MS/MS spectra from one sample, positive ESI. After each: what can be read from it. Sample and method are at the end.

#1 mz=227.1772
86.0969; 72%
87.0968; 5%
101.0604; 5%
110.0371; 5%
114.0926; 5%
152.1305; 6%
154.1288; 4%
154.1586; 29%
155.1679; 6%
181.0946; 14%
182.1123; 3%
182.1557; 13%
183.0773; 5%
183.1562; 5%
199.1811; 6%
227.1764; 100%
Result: Ion C12H23N2O2+, likely [M+H]+ of C12H22N2O2; structure open. Class: Carboxylic acids and derivatives. (p = 0.94). Eluted at 169 s.
Ranked candidates for C12H22N2O2 [M+H]+: Cyclo(L-leucyl-leucyl), CC(C)CC1NC(=O)C(CC(C)C)NC1=O, p=51%; Cyclo-(Leu-Ile), CCC(C)C1N=C(O)C(CC(C)C)N=C1O, p=4%; none of these, p=45%
Fragment ions: 227.1764 = precursor; 199.1811 = C11H23N2O+ (loss of CO); 154.1586 = C10H20N+ (loss of C2H3NO2); 114.0926 = C6H12NO+; 101.0604 = C5H9O2+; 86.0969 = C5H12N+

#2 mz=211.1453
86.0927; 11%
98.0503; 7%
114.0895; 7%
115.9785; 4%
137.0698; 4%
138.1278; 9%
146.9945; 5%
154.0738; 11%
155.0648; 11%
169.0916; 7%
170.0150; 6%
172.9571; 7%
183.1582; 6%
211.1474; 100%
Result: Unassigned. Eluted at 195 s.

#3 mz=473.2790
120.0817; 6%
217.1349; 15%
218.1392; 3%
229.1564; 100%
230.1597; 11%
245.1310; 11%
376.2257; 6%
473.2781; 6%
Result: Ion C25H37N4O5+, likely [M+H]+ of C25H36N4O5; structure open. Class: Polypeptides. (p = 1.00). Eluted at 160 s.
Ranked candidates for C25H36N4O5 [M+H]+: CCC(C)C(NC(=O)C1CCCN1C(=O)C(Cc1ccccc1)NC(=O)C1CCCN1)C(=O)O (in silico), p=19%; CC(C)CC(NC(=O)C1CCCN1C(=O)C(Cc1ccccc1)NC(=O)C1CCCN1)C(=O)O (in silico), p=3%; none of these, p=78%
Fragment ions: 473.2781 = precursor; 245.1310 = C19H17+; 217.1349 = C13H17N2O+; 120.0817 = C8H10N+

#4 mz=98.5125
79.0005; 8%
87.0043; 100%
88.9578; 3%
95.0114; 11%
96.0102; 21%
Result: Unassigned. Eluted at 631 s.

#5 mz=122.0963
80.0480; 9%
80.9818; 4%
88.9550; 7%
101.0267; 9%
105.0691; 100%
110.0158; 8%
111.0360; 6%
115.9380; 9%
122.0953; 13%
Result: Composition C8H12N+; not identified further. (p = 0.99). Eluted at 654 s.
Fragment ions: 122.0953 = precursor; 105.0691 = C8H9+ (loss of NH3); 80.0480 = C5H6N+ (loss of C3H6)

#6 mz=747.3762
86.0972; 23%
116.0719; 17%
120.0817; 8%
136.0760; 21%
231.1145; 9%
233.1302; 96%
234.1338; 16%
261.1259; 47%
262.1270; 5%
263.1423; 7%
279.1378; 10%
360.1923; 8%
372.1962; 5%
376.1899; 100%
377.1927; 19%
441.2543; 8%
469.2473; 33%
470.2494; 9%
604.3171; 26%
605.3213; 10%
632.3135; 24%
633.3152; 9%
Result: Ion C39H51N6O9+, likely [M+H]+ of C39H50N6O9; structure open. Class: Polypeptides. (p = 0.96). Eluted at 174 s.
Ranked candidates for C39H50N6O9 [M+H]+: CC(C)CC(NC(=O)C(Cc1ccccc1)NC(=O)C1CCC(=O)N1)C(=O)N1CCCC1C(=O)NC(Cc1ccc(O)cc1)C(=O)N1CCCC1C(=O)O (in silico), p=18%; none of these, p=82%
Fragment ions: 376.1899 = C24H26NO3+; 263.1423 = C19H19O+; 261.1259 = C19H17O+; 136.0760 = C8H10NO+; 120.0817 = C8H10N+; 116.0719 = C5H10NO2+; 86.0972 = C5H12N+

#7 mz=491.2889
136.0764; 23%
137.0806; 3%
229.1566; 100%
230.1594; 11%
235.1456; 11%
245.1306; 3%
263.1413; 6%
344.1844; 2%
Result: Composition C25H39N4O6+; not identified further. Class: Carboxylic acids and derivatives. (p = 0.99). Eluted at 153 s.
Fragment ions: 263.1413 = C19H19O+; 136.0764 = C8H10NO+

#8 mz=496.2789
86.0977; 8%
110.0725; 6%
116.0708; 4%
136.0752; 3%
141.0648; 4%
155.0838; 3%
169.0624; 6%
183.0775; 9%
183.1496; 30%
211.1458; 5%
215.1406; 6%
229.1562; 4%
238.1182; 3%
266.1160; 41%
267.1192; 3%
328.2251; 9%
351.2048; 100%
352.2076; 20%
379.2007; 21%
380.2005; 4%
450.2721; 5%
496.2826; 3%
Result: Ion C23H38N5O7+, likely [M+H]+ of C23H37N5O7; structure open. Class: Polypeptides. (p = 0.96). Eluted at 155 s.
Ranked candidates for C23H37N5O7 [M+H]+: CCC(C)C(NC(=O)C1CCCN1C(=O)CNC(=O)C1CCC(=O)N1)C(=O)NC(C(=O)O)C(C)C (in silico), p=15%; CC(C)CC(NC(=O)C1CCCN1C(=O)CNC(=O)C1CCC(=O)N1)C(=O)NC(C(=O)O)C(C)C (in silico), p=4%; none of these, p=81%
Fragment ions: 450.2721 = C22H36N5O5+ (loss of CH2O2); 266.1160 = C17H16NO2+; 183.1496 = C10H19N2O+; 183.0775 = C8H11N2O3+; 116.0708 = C5H10NO2+; 86.0977 = C5H12N+

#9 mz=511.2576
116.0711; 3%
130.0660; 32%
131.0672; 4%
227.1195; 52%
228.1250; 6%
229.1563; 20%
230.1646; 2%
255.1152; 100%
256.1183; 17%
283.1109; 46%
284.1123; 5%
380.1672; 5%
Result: Ion C27H35N4O6+, likely [M+H]+ of C27H34N4O6; structure open. (p = 0.96). Eluted at 180 s.
Fragment ions: 255.1152 = C20H15+; 227.1195 = C14H15N2O+; 130.0660 = C9H8N+

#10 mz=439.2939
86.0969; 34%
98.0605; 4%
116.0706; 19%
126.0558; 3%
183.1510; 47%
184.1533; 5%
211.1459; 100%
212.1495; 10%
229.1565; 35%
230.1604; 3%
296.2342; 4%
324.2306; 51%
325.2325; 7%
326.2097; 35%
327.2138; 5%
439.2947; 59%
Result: Ion C22H39N4O5+, likely [M+H]+ of C22H38N4O5; structure open. Class: Polypeptides. (p = 0.99). Eluted at 156 s.
Ranked candidates for C22H38N4O5 [M+H]+: CC(C)CC(N)C(=O)N1CCCC1C(=O)NC(CC(C)C)C(=O)N1CCCC1C(=O)O (in silico), p=7%; CCC(C)C(N)C(=O)N1CCCC1C(=O)NC(CC(C)C)C(=O)N1CCCC1C(=O)O (in silico), p=4%; CCC(C)C(NC(=O)C1CCCN1C(=O)C(N)CC(C)C)C(=O)N1CCCC1C(=O)O (in silico), p=3%; none of these, p=86%
Fragment ions: 439.2947 = precursor; 211.1459 = C16H19+; 116.0706 = C5H10NO2+; 98.0605 = C5H8NO+; 86.0969 = C5H12N+

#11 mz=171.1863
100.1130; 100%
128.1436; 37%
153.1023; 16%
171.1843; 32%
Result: Ion C10H23N2+, likely [M+H]+ of C10H22N2; structure open. (p = 0.91). Eluted at 599 s.
Fragment ions: 171.1843 = precursor; 128.1436 = C8H18N+ (loss of C2H5N); 100.1130 = C6H14N+ (loss of C4H9N)

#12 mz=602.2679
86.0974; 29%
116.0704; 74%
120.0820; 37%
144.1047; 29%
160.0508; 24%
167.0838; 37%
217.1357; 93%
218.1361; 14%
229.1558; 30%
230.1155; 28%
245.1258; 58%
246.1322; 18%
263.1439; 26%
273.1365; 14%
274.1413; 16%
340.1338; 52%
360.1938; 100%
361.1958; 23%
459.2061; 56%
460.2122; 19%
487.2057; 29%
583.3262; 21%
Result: Ion C29H40N5O7S+, likely [M+H]+ of C29H39N5O7S; structure open. Class: Polypeptides. (p = 0.98). Eluted at 171 s.
Ranked candidates for C29H39N5O7S [M+H]+: CSCCC(NC(=O)C1CCC(=O)N1)C(=O)N1CCCC1C(=O)NC(Cc1ccccc1)C(=O)N1CCCC1C(=O)O (in silico), p=21%; none of these, p=79%
Fragment ions: 217.1357 = C10H21N2OS+; 160.0508 = C8H6N3O+; 120.0820 = C8H10N+; 116.0704 = C5H10NO2+; 86.0974 = C5H12N+

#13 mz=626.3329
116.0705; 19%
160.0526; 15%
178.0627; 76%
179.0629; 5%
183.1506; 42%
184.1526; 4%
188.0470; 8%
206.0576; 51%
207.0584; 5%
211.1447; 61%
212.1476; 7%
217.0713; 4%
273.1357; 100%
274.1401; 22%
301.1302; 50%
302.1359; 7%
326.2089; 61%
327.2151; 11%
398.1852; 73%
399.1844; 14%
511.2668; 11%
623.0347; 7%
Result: Ion C31H44N7O7+, likely [M+H]+ of C31H43N7O7; structure open. Class: Carboxylic acids and derivatives. (p = 0.96). Eluted at 188 s.
Fragment ions: 399.1844 = C17H27N4O7+; 211.1447 = C11H19N2O2+; 183.1506 = C10H19N2O+; 116.0705 = C5H10NO2+

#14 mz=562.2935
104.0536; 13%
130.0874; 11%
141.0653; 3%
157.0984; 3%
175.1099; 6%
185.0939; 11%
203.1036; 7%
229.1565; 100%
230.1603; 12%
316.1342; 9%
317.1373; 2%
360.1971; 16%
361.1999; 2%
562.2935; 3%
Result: Ion C24H44N5O8S+, likely [M+H]+ of C24H43N5O8S; structure open. (p = 0.91). Eluted at 151 s.
Fragment ions: 562.2935 = precursor; 316.1342 = C13H22N3O4S+; 203.1036 = C8H15N2O4+; 130.0874 = C6H12NO2+; 104.0536 = C4H10NS+

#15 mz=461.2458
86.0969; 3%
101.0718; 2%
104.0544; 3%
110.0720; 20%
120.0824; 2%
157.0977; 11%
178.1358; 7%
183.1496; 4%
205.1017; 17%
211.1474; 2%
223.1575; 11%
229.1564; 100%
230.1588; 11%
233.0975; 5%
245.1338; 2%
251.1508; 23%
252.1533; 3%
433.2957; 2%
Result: Composition C20H37N4O6S+; not identified further. Class: Carboxylic acids and derivatives. (p = 1.00). Eluted at 150 s.
Fragment ions: 223.1575 = C8H23N4OS+; 183.1496 = C10H19N2O+; 178.1358 = C7H20N3S+; 157.0977 = C7H13N2O2+; 110.0720 = C5H8N3+

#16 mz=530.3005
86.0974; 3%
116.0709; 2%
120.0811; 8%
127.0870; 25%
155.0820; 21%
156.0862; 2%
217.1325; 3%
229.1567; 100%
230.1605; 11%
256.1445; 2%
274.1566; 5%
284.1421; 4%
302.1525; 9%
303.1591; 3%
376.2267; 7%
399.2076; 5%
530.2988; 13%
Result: Ion C27H40N5O6+, likely [M+H]+ of C27H39N5O6; structure open. Class: Polypeptides. (p = 0.98). Eluted at 164 s.
Ranked candidates for C27H39N5O6 [M+H]+: CCC(C)C(NC(=O)C1CCCN1C(=O)C(Cc1ccccc1)NC(=O)C1CCCN1C(=O)CN)C(=O)O, p=49%; CC(C)CC(NC(=O)C1CCCN1C(=O)C(Cc1ccccc1)NC(=O)C1CCCN1C(=O)CN)C(=O)O, p=21%; none of these, p=30%
Fragment ions: 530.2988 = precursor; 399.2076 = C26H27N2O2+; 376.2267 = C25H30NO2+; 284.1421 = C21H18N+; 155.0820 = C7H11N2O2+; 127.0870 = C6H11N2O+; 120.0811 = C8H10N+

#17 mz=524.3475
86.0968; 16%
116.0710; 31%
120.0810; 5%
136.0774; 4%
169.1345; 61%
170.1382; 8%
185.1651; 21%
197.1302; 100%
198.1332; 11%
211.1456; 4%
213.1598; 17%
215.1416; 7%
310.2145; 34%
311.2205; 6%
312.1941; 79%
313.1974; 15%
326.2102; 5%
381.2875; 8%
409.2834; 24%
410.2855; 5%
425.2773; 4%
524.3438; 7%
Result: Ion C26H46N5O6+, likely [M+H]+ of C26H45N5O6; structure open. Class: Polypeptides. (p = 0.98). Eluted at 156 s.
Ranked candidates for C26H45N5O6 [M+H]+: CC(C)CC(NC(=O)C(N)C(C)C)C(=O)N1CCCC1C(=O)NC(C(=O)N1CCCC1C(=O)O)C(C)C, p=45%; CCC(C)C(NC(=O)C(N)C(C)C)C(=O)N1CCCC1C(=O)NC(C(=O)N1CCCC1C(=O)O)C(C)C (in silico), p=5%; none of these, p=50%
Fragment ions: 524.3438 = precursor; 312.1941 = C15H26N3O4+; 310.2145 = C16H28N3O3+; 215.1416 = C15H19O+; 213.1598 = C11H21N2O2+; 197.1302 = C15H17+; 185.1651 = C10H21N2O+; 169.1345 = C9H17N2O+; 120.0810 = C8H10N+; 116.0710 = C5H10NO2+; 86.0968 = C5H12N+

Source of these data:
Study organism: Escherichia coli
Mass spectrometer: maXis 4G
Sample: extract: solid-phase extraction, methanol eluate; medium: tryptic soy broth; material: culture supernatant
Study: AMG Bloom Attack
Keywords: bacteria, cultures, bloom
